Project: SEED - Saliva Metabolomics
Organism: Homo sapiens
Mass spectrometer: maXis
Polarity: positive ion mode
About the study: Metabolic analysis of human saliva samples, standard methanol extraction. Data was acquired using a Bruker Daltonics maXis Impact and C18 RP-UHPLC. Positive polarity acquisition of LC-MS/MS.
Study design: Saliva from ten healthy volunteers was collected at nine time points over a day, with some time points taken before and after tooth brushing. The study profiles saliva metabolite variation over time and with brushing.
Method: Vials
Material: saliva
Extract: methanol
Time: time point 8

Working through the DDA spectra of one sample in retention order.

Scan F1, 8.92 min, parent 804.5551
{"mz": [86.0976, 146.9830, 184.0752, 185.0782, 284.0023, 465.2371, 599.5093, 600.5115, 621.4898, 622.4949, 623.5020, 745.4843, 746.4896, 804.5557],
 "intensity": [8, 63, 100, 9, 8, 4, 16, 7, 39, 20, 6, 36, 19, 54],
 "ion": ["C5H12N+", "C2H5NaO4P+", "", "", "", "", "", "", "", "", "", "C41H71NaO8P+", "C41H72NaO8P+•", "C44H80NNaO8P+ (precursor)"]}
Annotation?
Composition C44H80NNaO8P+; not identified further. Likely class: Glycerophospholipids.

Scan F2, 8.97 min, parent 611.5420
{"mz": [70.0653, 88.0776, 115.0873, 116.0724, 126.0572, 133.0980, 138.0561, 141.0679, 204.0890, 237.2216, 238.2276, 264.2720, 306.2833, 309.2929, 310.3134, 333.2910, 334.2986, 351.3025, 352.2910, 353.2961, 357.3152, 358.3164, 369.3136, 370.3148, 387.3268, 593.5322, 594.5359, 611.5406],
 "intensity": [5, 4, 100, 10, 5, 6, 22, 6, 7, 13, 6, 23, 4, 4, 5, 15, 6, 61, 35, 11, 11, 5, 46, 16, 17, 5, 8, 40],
 "ion": ["C4H8N+", "", "C5H11N2O+", "", "", "C5H13N2O2+", "C7H8NO2+", "", "", "C16H29O+", "", "", "", "C19H37N2O+", "C20H40NO+", "C21H37N2O+", "", "C21H39N2O2+", "", "", "", "", "C21H41N2O3+", "", "", "", "", "C36H71N2O5+ (precursor)"]}
Best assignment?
Likely formula C36H70N2O5 ([M+H]+, ion C36H71N2O5+). Likely class: Carboxylic acids and derivatives.
Ranked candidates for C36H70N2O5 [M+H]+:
  CCCCCCCCCCCCCC(CC(=O)NC(CCCN)C(=O)O)OC(=O)CCCCCCCCCCCC(C)C (in silico) (0.08)
  CCCCCCCCCCCCCCC(=O)OC(CCCCCCCCCCCCC)CC(=O)NC(CCCN)C(=O)O (in silico) (0.03)
  CC(C)CCCCCCCCCCCC(=O)OC(CCCCCCCCCCC(C)C)CC(=O)NC(CCCN)C(=O)O (in silico) (0.03)
  not listed (0.86)

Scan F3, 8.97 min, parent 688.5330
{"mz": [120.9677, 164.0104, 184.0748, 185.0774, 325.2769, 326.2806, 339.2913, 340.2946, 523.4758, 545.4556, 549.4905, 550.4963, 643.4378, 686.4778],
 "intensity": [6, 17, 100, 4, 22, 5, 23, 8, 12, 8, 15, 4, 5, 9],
 "ion": ["", "C4H7NO4P+", "C5H15NO4P+", "", "C20H37O3+", "", "C21H39O3+", "", "C33H63O4+", "C35H61O4+", "C35H65O4+", "", "", ""]}
Annotation?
[M+H]+ of PC O-30:2, C38H74NO7P (rule-based lipid annotation). Only the total of carbons and double bonds is known.

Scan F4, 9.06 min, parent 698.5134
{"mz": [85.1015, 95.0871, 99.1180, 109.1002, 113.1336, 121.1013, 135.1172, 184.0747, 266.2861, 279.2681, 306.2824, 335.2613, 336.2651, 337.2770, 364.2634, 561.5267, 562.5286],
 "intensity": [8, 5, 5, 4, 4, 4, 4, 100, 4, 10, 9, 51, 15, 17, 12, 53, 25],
 "ion": ["C6H13+", "", "C7H15+", "", "C8H17+", "C9H13+", "C10H15+", "C5H15NO4P+", "C18H36N+", "C19H35O+", "C20H36NO+", "", "", "", "", "C37H69O3+", ""]}
Which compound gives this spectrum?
Composition C39H73NO7P+; not identified further. Likely class: Glycerophospholipids.

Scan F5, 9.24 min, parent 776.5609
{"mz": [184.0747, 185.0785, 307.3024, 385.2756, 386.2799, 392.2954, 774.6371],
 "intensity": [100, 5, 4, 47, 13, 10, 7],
 "ion": ["C5H15NO4P+", "", "C21H39O+", "", "", "", ""]}
Best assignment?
Composition C45H79NO7P+; not identified further. Likely class: Glycerophospholipids.

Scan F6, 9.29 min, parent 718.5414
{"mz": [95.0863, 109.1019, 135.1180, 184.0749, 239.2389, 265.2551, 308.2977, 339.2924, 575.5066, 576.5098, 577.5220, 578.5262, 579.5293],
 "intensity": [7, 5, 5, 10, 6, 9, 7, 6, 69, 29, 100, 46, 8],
 "ion": ["C7H11+", "C8H13+", "C10H15+", "C5H15NO4P+", "C16H31O+", "C18H33O+", "C20H38NO+", "C21H39O3+", "C37H67O4+", "", "C37H69O4+", "", ""]}
What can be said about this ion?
Composition C39H77NO8P+; not identified further. Likely class: Glycerophospholipids.

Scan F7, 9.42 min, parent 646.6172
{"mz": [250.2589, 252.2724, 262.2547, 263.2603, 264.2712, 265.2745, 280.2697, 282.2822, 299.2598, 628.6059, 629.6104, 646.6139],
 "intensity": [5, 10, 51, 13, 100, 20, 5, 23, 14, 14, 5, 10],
 "ion": ["", "", "C18H32N+", "", "C18H34N+", "", "", "C18H36NO+", "C18H35O3+", "C42H78NO2+", "", "C42H80NO3+ (precursor)"]}
Annotation?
[M+H]+ of Cer 42:3;O2, C42H79NO3 (rule-based lipid annotation). Sum composition; the individual chains are not resolved.

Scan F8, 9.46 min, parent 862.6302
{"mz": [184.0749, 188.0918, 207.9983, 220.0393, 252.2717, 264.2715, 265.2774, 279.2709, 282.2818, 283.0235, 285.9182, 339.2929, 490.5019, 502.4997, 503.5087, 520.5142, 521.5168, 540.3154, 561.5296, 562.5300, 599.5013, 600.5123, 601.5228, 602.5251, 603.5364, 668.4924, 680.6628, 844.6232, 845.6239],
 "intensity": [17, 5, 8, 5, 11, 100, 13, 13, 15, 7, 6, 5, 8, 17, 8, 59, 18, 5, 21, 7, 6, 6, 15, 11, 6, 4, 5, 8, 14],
 "ion": ["C9H12O4+•", "C8H14NO4+", "", "", "", "C18H34N+", "", "C19H35O+", "C18H36NO+", "", "", "", "C33H64NO+", "C34H64NO+", "", "C34H66NO2+", "", "", "C37H69O3+", "", "", "", "", "C39H70O4+•", "C39H71O4+", "C34H70NO11+", "", "C46H86NO12+", "C46H87NO12+•"]}
Annotation?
Likely formula C46H87NO13 ([M+H]+, ion C46H88NO13+). Likely class: Sphingolipids.

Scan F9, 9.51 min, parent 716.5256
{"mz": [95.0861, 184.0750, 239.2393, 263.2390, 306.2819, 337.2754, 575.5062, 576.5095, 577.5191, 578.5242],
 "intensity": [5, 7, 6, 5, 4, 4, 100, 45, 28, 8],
 "ion": ["C7H11+", "C5H15NO4P+", "C16H31O+", "C18H31O+", "C20H36NO+", "C21H37O3+", "C37H67O4+", "", "C37H69O4+", ""]}
Best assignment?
Composition C39H75NO8P+; not identified further. Likely class: Glycerophospholipids.

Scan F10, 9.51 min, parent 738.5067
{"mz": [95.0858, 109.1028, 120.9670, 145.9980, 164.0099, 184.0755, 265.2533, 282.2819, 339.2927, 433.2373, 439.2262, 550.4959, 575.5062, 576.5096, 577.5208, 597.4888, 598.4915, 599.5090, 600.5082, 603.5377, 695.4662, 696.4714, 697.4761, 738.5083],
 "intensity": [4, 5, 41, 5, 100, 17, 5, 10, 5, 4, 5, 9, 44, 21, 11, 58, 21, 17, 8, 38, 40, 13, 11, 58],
 "ion": ["C7H11+", "", "", "C2H6NNaO3P+", "C2H8NNaO4P+", "C12H10NO+", "C18H33O+", "C18H36NO+", "", "", "C21H37NaO6P+", "", "", "", "", "", "", "", "", "", "C37H69NaO8P+", "", "C37H71NaO8P+", "C39H74NNaO8P+ (precursor)"]}
Annotation?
Composition C39H74NNaO8P+; not identified further. Likely class: Glycerophospholipids.

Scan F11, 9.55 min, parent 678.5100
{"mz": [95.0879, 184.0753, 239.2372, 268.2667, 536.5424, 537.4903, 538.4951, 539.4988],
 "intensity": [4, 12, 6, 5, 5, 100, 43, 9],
 "ion": ["", "", "C16H31O+", "", "C35H70NO2+", "C34H65O4+", "", ""]}
Best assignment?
Composition C36H73NO8P+; not identified further.

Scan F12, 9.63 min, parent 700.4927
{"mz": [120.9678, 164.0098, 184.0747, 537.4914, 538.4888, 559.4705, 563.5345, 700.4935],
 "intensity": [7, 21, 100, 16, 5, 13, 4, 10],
 "ion": ["C2H2O4P+", "C2H8NNaO4P+", "", "C34H65O4+", "", "C34H64NaO4+", "", "C36H72NNaO8P+ (precursor)"]}
What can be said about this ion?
Composition C36H72NNaO8P+; not identified further.

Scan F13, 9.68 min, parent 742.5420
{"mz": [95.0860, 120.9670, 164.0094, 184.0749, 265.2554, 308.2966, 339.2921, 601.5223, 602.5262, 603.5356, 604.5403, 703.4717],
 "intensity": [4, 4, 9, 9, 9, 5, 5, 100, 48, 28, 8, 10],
 "ion": ["C7H11+", "", "", "C5H15NO4P+", "C18H33O+", "C20H38NO+", "C21H39O3+", "C39H69O4+", "", "C39H71O4+", "", ""]}
What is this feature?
Composition C41H77NO8P+; not identified further. Likely class: Glycerophospholipids.

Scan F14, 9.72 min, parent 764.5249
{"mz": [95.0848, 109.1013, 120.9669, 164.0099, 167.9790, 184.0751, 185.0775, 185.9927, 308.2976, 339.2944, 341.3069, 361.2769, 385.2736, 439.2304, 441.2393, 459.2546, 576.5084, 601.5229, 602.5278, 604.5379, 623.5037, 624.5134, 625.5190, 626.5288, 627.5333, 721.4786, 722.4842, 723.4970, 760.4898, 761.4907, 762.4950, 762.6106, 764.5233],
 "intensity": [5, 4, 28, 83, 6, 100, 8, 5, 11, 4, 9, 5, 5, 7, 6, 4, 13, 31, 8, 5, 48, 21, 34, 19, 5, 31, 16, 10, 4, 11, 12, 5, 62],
 "ion": ["C7H11+", "C8H13+", "", "C2H8NNaO4P+", "", "", "", "C4H6NNaO4P+", "C20H38NO+", "", "C21H41O3+", "C23H37O3+", "", "", "", "C23H40O7P+", "", "", "", "", "", "", "", "", "", "C39H71NaO8P+", "C39H72NaO8P+•", "", "", "", "", "", "C41H76NNaO8P+ (precursor)"]}
Identity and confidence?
Composition C41H76NNaO8P+; not identified further. Likely class: Glycerophospholipids.

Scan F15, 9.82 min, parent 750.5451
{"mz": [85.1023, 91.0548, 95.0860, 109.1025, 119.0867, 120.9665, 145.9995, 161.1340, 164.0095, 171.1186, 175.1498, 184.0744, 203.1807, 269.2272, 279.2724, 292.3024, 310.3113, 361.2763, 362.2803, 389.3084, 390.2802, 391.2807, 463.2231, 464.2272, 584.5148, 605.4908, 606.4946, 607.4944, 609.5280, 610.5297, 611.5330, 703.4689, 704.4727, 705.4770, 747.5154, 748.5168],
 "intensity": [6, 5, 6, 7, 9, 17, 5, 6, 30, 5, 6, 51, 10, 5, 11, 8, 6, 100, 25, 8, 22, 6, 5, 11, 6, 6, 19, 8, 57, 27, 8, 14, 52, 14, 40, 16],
 "ion": ["C6H13+", "C7H7+", "C7H11+", "C8H13+", "C9H11+", "", "", "C12H17+", "", "C13H15+", "C13H19+", "C5H15NO4P+", "C15H23+", "C20H29+", "", "C20H38N+", "C20H40NO+", "C23H37O3+", "", "C25H41O3+", "", "", "", "", "C35H71NO3P+", "", "", "", "C41H69O3+", "", "", "", "", "", "", ""]}
What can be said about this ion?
Composition C43H77NO7P+; not identified further. Likely class: Glycerophospholipids.

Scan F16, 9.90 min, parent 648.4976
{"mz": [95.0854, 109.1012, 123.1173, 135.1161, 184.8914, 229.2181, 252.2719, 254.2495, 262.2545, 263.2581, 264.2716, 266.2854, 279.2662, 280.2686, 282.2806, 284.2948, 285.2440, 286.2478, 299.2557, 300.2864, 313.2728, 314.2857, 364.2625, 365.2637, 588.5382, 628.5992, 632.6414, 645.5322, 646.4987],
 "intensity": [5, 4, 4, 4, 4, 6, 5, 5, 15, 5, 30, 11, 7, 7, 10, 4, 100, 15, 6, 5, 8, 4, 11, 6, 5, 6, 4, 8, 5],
 "ion": ["C7H11+", "C8H13+", "C9H15+", "", "", "C14H29O2+", "", "C16H32NO+", "C18H32N+", "", "", "C18H36N+", "", "", "C18H36NO+", "C18H38NO+", "C17H33O3+", "", "", "", "C19H37O3+", "C22H36N+", "C18H39NO4P+", "", "", "", "", "", ""]}
Which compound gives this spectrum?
Likely formula C35H70NO7P ([M+H]+, ion C35H71NO7P+). Likely class: Glycerophospholipids.

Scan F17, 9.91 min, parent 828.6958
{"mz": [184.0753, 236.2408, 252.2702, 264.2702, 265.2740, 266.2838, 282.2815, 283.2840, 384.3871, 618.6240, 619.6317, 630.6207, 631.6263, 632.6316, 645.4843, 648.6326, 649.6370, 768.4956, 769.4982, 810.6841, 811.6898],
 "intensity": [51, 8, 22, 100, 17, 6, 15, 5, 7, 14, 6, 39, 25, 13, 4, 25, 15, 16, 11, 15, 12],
 "ion": ["C12H10NO+", "", "C17H34N+", "C18H34N+", "", "", "C18H36NO+", "", "", "", "", "C42H80NO2+", "", "C46H80+•", "", "C42H82NO3+", "", "", "", "C48H92NO8+", ""]}
Best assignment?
Level 3: C48H93NO9 | [M+H]+ | HexCer 42:1;O3 or isomer. Class: hexosylceramide.

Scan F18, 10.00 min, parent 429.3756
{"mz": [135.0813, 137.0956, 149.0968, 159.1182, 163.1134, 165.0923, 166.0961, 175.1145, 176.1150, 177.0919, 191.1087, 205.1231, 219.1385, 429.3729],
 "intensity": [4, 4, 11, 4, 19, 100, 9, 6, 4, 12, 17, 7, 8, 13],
 "ion": ["C9H11O+", "C9H13O+", "C10H13O+", "C12H15+", "C11H15O+", "C10H13O2+", "", "", "", "C11H13O2+", "C12H15O2+", "C13H17O2+", "C14H19O2+", "C29H49O2+ (precursor)"]}
What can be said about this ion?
Composition C29H49O2+; not identified further. Likely class: Prenol lipids.
Ranked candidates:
  Cc1c(C)c2c(c(C)c1O)C=CC(C)(CCCC(C)CCCC(C)CCCC(C)C)O2 as [M+H]+ (0.12)
  Tocopherylquinone, CC1=C(C)C(=O)C(CCC(C)(O)CCCC(C)CCCC(C)CCCC(C)C)=C(C)C1=O as [M+H-H2O]+ (0.09)
  Cc1c(C)c2c(c(C)c1O)CCC(C)(CCCC(C)CCCC(C)CCCC(C)(C)O)O2 as [M+H-H2O]+ (0.04)
  13-hydroxy-alpha-tocopherol, Cc1c(C)c2c(c(C)c1O)CCC(C)(CCCC(C)CCCC(C)CCCC(C)CO)O2 as [M+H-H2O]+ (0.03)
  not listed (0.72)
